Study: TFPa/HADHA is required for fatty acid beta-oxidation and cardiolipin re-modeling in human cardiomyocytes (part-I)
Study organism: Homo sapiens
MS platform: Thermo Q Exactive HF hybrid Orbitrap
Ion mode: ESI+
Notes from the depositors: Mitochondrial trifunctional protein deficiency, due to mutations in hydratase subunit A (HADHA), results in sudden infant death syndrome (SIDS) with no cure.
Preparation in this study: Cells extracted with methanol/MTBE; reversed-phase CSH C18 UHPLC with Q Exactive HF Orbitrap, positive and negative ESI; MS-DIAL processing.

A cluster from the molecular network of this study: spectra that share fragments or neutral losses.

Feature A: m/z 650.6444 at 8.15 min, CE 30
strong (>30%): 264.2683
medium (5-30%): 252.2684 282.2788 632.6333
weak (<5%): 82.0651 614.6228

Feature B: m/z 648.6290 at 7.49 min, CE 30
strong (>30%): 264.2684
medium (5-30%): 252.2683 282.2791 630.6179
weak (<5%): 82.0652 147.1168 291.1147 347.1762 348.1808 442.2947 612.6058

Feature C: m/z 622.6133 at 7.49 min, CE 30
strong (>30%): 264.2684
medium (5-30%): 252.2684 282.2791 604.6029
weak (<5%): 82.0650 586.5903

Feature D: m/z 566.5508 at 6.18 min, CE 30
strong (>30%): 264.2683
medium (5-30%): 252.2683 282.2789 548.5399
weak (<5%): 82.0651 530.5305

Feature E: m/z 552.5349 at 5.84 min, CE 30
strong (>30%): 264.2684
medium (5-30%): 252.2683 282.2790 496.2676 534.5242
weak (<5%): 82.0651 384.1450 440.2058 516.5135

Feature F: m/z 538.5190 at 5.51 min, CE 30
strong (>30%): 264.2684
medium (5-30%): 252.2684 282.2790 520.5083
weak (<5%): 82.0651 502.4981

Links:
C = F +C6H12 (84.0943)
A = C +C2H4 (28.0311)
C = D +C4H8 (56.0625)
C = E +C5H10 (70.0784)
B = C +C2H2 (26.0157)

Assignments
C: Cer 18:1;O2/22:0, C40H79NO3, [M+H]+; ceramide by its class-specific fragments.
F: Level 3: Cer 18:1;O2/16:0 | C34H67NO3 | [M+H]+. Double-bond positions are not determined.
A: Peaks explained: 632.6333 C42H82NO2+, 282.2788 C18H36NO+, 264.2683 C18H34N+. Lipid: Cer 18:1;O2/24:0 (C42H83NO3, [M+H]+).
D: Fragments: 548.5399 C36H70NO2+, 282.2789 C18H36NO+, 264.2683 C18H34N+, 252.2683 C17H34N+. Cer 18:1;O2/18:0, C36H71NO3, [M+H]+; ceramide by its class-specific fragments. Double-bond positions are not determined.
E: Main product ions: 534.5242 C35H68NO2+, 282.2790 C18H36NO+, 264.2684 C18H34N+, 252.2683 C17H34N+. Fragments are those of a ceramide. Mass fits Cer 18:1;O2/17:0, C35H69NO3, as [M+H]+.
B: Fragments: 282.2791 C18H36NO+, 264.2684 C18H34N+. Head-group and chain ions give ceramide: Cer 18:1;O2/24:1, C42H81NO3, [M+H]+. Double-bond positions are not determined.
